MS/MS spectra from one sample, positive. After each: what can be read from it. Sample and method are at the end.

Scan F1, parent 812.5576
184.074 100
86.097 23 C5H12N+
185.077 13
125.000 11
59.061 8
186.078 6
60.082 5 C3H10N+
What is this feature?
Ion formula C46H80NNaO7P+; adduct and structure open. Likely class: Glycerophospholipids. Another ion of the same compound would help confirm this. Confidence 0.95. Observed at 12.1 min.

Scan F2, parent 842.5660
184.074 100
86.097 22 C5H12N+
842.563 12
125.000 11 C2H6O4P+
185.078 6
60.082 3
503.159 3
104.108 3
Best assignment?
Level 4: C49H81NO8P+. Observed at 10.1 min.

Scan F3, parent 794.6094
184.074 100
86.097 20 C5H12N+
125.000 10 C2H6O4P+
794.603 8 C46H85NO7P+ (precursor)
146.982 4
185.077 4
60.082 4
104.108 2
What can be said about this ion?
Likely formula C46H84NO7P ([M+H]+, ion C46H85NO7P+). Likely class: Glycerophospholipids. Confidence 0.96. Observed at 12.7 min.

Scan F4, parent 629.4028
629.402 100 C35H58NaO8+ (precursor)
199.021 64 C6H8NaO6+
91.930 56
89.060 28
133.086 12
59.061 11
73.029 11 C3H5O2+
415.253 9
181.011 7 C6H6NaO5+
132.905 7
165.093 6 C10H13O2+
136.937 6
154.938 5
137.036 5
57.071 4 C4H9+
What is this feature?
Likely formula C35H58O8 ([M+Na]+, ion C35H58NaO8+). Confidence 0.94. Observed at 7.4 min.

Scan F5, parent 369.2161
333.240 100 C19H34NaO3+ (loss of HCl)
369.219 40 C19H35ClNaO3+ (precursor)
83.050 20 C5H7O+
334.243 14
91.934 8
91.928 6
313.121 6
107.086 4
305.303 4
71.086 3
95.086 3
289.327 3
206.773 3
210.011 3
59.061 3
157.049 3
98.072 3
104.913 3
What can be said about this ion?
Likely formula C19H35ClO3 ([M+Na]+, ion C19H35ClNaO3+). Confidence 0.90. Observed at 4.4 min.

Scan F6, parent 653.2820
653.284 100 C23H46N6NaO12S+ (precursor)
99.027 82 C5H7S+
597.221 50 C19H38N6NaO12S+ (loss of C4H8)
541.159 44 C15H30N6NaO12S+
147.117 28 C11H15+
329.097 26
57.071 25 C4H9+
409.064 24
353.001 21
59.061 15 C2H7N2+
273.033 12
83.050 11 C5H7O+
598.224 11
485.098 11
197.004 10
175.016 9
637.307 8
542.162 4
What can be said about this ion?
Formula only (level 4): ion C23H46N6NaO12S+; adduct uncertain. Observed at 5.2 min.

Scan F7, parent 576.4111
89.060 100 C4H9O2+
59.061 79
559.386 66 C30H55O9+ (loss of NH3)
133.086 63 C6H13O3+
71.086 55 C5H11+
576.410 51 C30H58NO9+ (precursor)
233.190 37 C16H25O+
277.217 33 C18H29O2+
104.108 28
184.074 28
121.065 27 C8H9O+
57.071 24 C4H9+
147.080 22 C10H11O+
87.045 19 C4H7O2+
165.091 16 C10H13O2+
177.113 13 C8H17O4+
447.259 13 C22H39O9+
91.933 13
What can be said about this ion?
Ion formula C30H58NO9+; adduct and structure open. Confidence 1.00. Observed at 2.9 min.

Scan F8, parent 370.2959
85.029 100 C4H5O2+
370.296 52 C21H40NO4+ (precursor)
59.061 14
101.060 10
111.045 9 C6H7O2+
129.055 9
60.082 9 C3H10N+
57.071 6 C4H9+
83.050 6 C5H7O+
147.065 5
88.113 5
71.086 5 C5H11+
99.045 4
311.219 4
Annotation?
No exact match. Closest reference: CAR 12:0 ([M+H]+ 344.2795), shifted by +26.0157 (+C2H2). That gives C21H39NO4 ([M+H]+). The formula is firmer than the structure. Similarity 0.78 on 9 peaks. Observed at 2.5 min.

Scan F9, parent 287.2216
111.117 100 C8H15+
69.071 69 C5H9+
113.060 24 C6H9O2+
106.087 11
88.076 9
112.121 5
55.055 4 C4H7+
71.050 4 C4H7O+ (piece *C(=O)C(C)C)
199.170 3
59.061 2
70.074 2
227.201 2
Best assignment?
2,2,4-Trimethyl-1,3-pentadienol diisobutyrate, CC(C)C(=O)OCC(C)(C)C(OC(=O)C(C)C)C(C)C; C16H30O4, [M+H]+. No standard was run. Likely class: Carboxylic acids and derivatives. Confidence 0.91. Observed at 3.6 min.
Candidates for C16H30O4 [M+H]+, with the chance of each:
- 2,2,4-Trimethyl-1,3-pentadienol diisobutyrate, CC(C)C(=O)OCC(C)(C)C(OC(=O)C(C)C)C(C)C (0.91)
- none of these (0.09)

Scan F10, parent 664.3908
109.029 100 C6H5O2+
127.039 44 C6H7O3+
163.149 39 C12H19+
59.061 35
169.049 33 C8H9O4+
181.159 31 C12H21O+
104.107 27
184.074 24
97.065 19 C6H9O+
121.101 18 C9H13+
81.071 15 C6H9+
86.097 15
132.138 15
91.933 14
93.070 9 C7H9+
107.086 9 C8H11+
525.305 8
81.034 8 C5H5O+
Annotation?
Ion formula C32H58NO13+; adduct and structure open. Confidence 0.93. Observed at 3.4 min.

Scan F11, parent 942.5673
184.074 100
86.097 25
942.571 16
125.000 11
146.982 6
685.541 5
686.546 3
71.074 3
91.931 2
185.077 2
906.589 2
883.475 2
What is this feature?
No annotation. Observed at 11.3 min.

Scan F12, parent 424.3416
85.029 100 C4H5O2+
88.113 81 C5H14N+
424.343 72 C25H46NO4+ (precursor)
60.082 12 C3H10N+
69.071 9 C5H9+
144.102 5 C7H14NO2+
83.086 4 C6H11+
81.071 4
95.086 4
59.061 3
89.116 3
67.055 3
97.102 3
55.055 3
86.033 2
109.102 2
What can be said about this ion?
CAR 18:2, C25H45NO4, [M+H]+; acylcarnitine by its class-specific fragments. Observed at 3.2 min.

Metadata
Sample origin: Homo sapiens
Mass spectrometer: Q-Exactive
Study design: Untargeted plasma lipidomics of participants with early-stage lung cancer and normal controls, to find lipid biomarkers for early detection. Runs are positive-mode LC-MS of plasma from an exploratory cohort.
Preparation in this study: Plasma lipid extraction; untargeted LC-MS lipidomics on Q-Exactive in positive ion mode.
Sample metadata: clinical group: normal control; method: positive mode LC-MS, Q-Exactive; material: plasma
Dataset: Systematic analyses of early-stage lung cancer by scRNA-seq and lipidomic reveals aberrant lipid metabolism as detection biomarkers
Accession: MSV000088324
